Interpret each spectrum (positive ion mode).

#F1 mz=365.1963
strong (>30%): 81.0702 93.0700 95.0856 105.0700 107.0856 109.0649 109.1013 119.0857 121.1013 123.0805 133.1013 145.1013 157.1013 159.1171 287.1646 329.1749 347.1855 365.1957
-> Composition C20H29O6+; not identified further. RT = 8.8 min.
Peaks:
  81.0702 C6H9+
  93.0700 C7H9+
  95.0856 C7H11+
  105.0700 C8H9+
  107.0856 C8H11+
  109.0649 C7H9O+
  109.1013 C8H13+
  119.0857 C9H11+
  121.1013 C9H13+
  123.0805 C8H11O+
  133.1013 C10H13+
  145.1013 C11H13+
  157.1013 C12H13+
  159.1171 C12H15+
  287.1646 C18H23O3+ loss of C2H6O3
  329.1749 C20H25O4+ loss of 2 H2O
  347.1855 C20H27O5+ loss of H2O
  365.1957 precursor

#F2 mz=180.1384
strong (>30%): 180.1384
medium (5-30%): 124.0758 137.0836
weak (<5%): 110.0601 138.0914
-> Composition C11H18NO+; not identified further. RT = 8.8 min.
Peaks:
  110.0601 C6H8NO+ loss of C5H10
  124.0758 C7H10NO+ loss of C4H8
  137.0836 C8H11NO+•
  138.0914 C8H12NO+ loss of C3H6
  180.1384 precursor

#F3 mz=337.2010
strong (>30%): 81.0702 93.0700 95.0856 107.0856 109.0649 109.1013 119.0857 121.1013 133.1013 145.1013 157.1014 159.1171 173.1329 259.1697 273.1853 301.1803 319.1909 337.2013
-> Ion C19H29O5+, likely [M+H]+ of C19H28O5; structure open. RT = 8.8 min.
Peaks:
  81.0702 C6H9+
  93.0700 C7H9+
  95.0856 C7H11+
  107.0856 C8H11+
  109.0649 C7H9O+
  109.1013 C8H13+
  119.0857 C9H11+
  121.1013 C9H13+
  133.1013 C10H13+
  145.1013 C11H13+
  157.1014 C12H13+
  159.1171 C12H15+
  173.1329 C13H17+
  259.1697 C17H23O2+ loss of C2H6O3
  273.1853 C18H25O2+ loss of CH2O2 + H2O
  301.1803 C19H25O3+ loss of 2 H2O
  319.1909 C19H27O4+ loss of H2O
  337.2013 precursor

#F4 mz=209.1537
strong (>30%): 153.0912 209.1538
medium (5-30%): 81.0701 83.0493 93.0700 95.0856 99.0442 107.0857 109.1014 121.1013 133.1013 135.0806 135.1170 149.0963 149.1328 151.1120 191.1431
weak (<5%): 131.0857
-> Composition C13H21O2+; not identified further. RT = 8.8 min.
Peaks:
  81.0701 C6H9+
  83.0493 C5H7O+
  93.0700 C7H9+
  95.0856 C7H11+
  99.0442 C5H7O2+
  107.0857 C8H11+
  109.1014 C8H13+
  121.1013 C9H13+ loss of C4H8O2
  131.0857 C10H11+ loss of C3H10O2
  133.1013 C10H13+ loss of C3H8O2
  135.0806 C9H11O+ loss of C4H10O
  135.1170 C10H15+ loss of C3H6O2
  149.0963 C10H13O+ loss of C3H8O
  149.1328 C11H17+ loss of C2H4O2
  151.1120 C10H15O+ loss of C3H6O
  153.0912 C9H13O2+ loss of C4H8
  191.1431 C13H19O+ loss of H2O
  209.1538 precursor

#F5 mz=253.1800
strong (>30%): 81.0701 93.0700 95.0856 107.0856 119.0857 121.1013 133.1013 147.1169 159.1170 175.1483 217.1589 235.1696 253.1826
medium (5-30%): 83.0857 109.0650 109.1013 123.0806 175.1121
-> Composition C15H25O3+; not identified further. RT = 8.8 min.
Peaks:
  81.0701 C6H9+
  83.0857 C6H11+
  93.0700 C7H9+
  95.0856 C7H11+
  107.0856 C8H11+
  109.0650 C7H9O+
  109.1013 C8H13+
  119.0857 C9H11+
  121.1013 C9H13+
  123.0806 C8H11O+
  133.1013 C10H13+
  147.1169 C11H15+
  159.1170 C12H15+ loss of C3H10O3
  175.1121 C12H15O+ loss of C3H10O2
  175.1483 C13H19+ loss of C2H6O3
  217.1589 C15H21O+ loss of 2 H2O
  235.1696 C15H23O2+ loss of H2O
  253.1826 precursor

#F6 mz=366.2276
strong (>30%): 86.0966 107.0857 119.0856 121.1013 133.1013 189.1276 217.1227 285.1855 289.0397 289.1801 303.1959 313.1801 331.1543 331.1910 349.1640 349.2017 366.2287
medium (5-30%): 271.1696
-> Composition C20H32NO5+; not identified further. RT = 8.8 min.
Peaks:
  107.0857 C8H11+
  119.0856 C9H11+
  121.1013 C9H13+
  133.1013 C10H13+
  189.1276 C13H17O+
  217.1227 C14H17O2+
  271.1696 C18H23O2+ loss of C2H9NO3
  285.1855 C19H25O2+ loss of CH7NO3
  289.1801 C18H25O3+ loss of C2H7NO2
  303.1959 C19H27O3+ loss of CH5NO2
  313.1801 C20H25O3+ loss of 2 H2O + NH3
  331.1910 C20H27O4+ loss of H2O + NH3
  349.2017 C20H29O5+ loss of NH3
  366.2287 precursor

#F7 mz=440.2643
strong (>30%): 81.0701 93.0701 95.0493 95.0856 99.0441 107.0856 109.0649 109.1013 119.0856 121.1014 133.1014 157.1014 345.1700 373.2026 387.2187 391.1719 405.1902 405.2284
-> Ion C23H38NO7+, likely [M+NH4]+ of C23H34O7; structure open. RT = 8.8 min.
Peaks:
  81.0701 C6H9+
  93.0701 C7H9+
  95.0493 C6H7O+
  95.0856 C7H11+
  99.0441 C5H7O2+
  107.0856 C8H11+
  109.0649 C7H9O+
  109.1013 C8H13+
  119.0856 C9H11+
  121.1014 C9H13+
  133.1014 C10H13+
  157.1014 C12H13+
  345.1700 C20H25O5+ loss of C3H13NO2
  405.2284 C23H33O6+ loss of H2O + NH3

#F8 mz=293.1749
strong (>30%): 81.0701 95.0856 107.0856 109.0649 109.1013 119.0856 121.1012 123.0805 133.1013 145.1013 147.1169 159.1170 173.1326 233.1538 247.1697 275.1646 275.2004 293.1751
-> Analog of parthenolide (C=C1C(=O)OC2C1CCC(C)=CCCC1(C)OC21); mass difference +44.0262, +C2H4O. So [M+H]+ of C17H24O4. The link is tentative. RT = 8.9 min.
Peaks:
  81.0701 C6H9+
  95.0856 C7H11+
  107.0856 C8H11+
  109.0649 C7H9O+
  109.1013 C8H13+
  119.0856 C9H11+
  121.1012 C9H13+
  123.0805 C8H11O+
  133.1013 C10H13+
  145.1013 C11H13+
  147.1169 C11H15+
  159.1170 C12H15+
  233.1538 C15H21O2+ loss of C2H4O2
  247.1697 C16H23O2+ loss of CH2O2
  275.1646 C17H23O3+ loss of H2O
  293.1751 precursor

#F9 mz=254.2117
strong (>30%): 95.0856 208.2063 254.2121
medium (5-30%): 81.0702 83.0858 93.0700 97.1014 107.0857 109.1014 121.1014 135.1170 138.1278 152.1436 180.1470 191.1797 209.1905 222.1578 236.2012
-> Composition C15H28NO2+; not identified further. RT = 8.9 min.
Peaks:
  81.0702 C6H9+
  83.0858 C6H11+
  93.0700 C7H9+
  95.0856 C7H11+
  97.1014 C7H13+
  107.0857 C8H11+
  109.1014 C8H13+
  121.1014 C9H13+
  135.1170 C10H15+
  138.1278 C9H16N+
  152.1436 C10H18N+
  191.1797 C14H23+ loss of CH5NO2
  208.2063 C14H26N+ loss of CH2O2
  209.1905 C14H25O+ loss of CH3NO
  236.2012 C15H26NO+ loss of H2O
  254.2121 precursor

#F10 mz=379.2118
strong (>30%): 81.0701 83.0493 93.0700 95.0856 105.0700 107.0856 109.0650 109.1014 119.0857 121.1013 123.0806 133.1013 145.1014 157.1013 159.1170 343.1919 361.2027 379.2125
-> Composition C21H31O6+; not identified further. RT = 8.9 min.
Peaks:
  81.0701 C6H9+
  83.0493 C5H7O+
  93.0700 C7H9+
  95.0856 C7H11+
  105.0700 C8H9+
  107.0856 C8H11+
  109.0650 C7H9O+
  109.1014 C8H13+
  119.0857 C9H11+
  121.1013 C9H13+
  123.0806 C8H11O+
  133.1013 C10H13+
  145.1014 C11H13+
  157.1013 C12H13+
  159.1170 C12H15+
  343.1919 C21H27O4+ loss of 2 H2O
  379.2125 precursor

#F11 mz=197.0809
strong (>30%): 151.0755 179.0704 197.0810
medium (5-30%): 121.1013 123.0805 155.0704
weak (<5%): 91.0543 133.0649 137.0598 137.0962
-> C10H12O4, seen as [M+H]+. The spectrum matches Xanthoxylin, COc1cc(O)c(C(C)=O)c(OC)c1 (MSI level 2). No standard was run, so an isomer is possible. Belongs to Organic oxygen compounds / Organooxygen compounds. RT = 8.9 min.
Peaks:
  91.0543 C7H7+
  123.0805 C8H11O+ loss of C2H2O3
  133.0649 C9H9O+ loss of CH2O2 + H2O
  137.0598 C8H9O2+ loss of C2H4O2
  151.0755 C9H11O2+ loss of CH2O2
  155.0704 C8H11O3+ loss of C2H2O
  179.0704 C10H11O3+ loss of H2O
  197.0810 precursor

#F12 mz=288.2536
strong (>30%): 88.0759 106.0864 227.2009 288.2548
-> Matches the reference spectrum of Lauryl diethanolamide. Formula C16H33NO3, ion [M+H]+, structure CCCCCCCCCCCC(=O)N(CCO)CCO. The spectrum does not place double bonds or branches. (Fatty Acyls). RT = 9.0 min.
Peaks:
  88.0759 C4H10NO+
  106.0864 C4H12NO2+
  227.2009 C14H27O2+ loss of C2H7NO
  288.2548 precursor

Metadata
Source given for the study: environmental samples
Mass spectrometer: Q Exactive
Study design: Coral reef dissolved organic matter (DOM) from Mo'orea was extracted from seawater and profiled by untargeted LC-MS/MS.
Method: Q Exactive LC-MS/MS, PPL extract
Setting: coral reef, Mo'orea
Material: seawater DOM (PPL extract)
Project: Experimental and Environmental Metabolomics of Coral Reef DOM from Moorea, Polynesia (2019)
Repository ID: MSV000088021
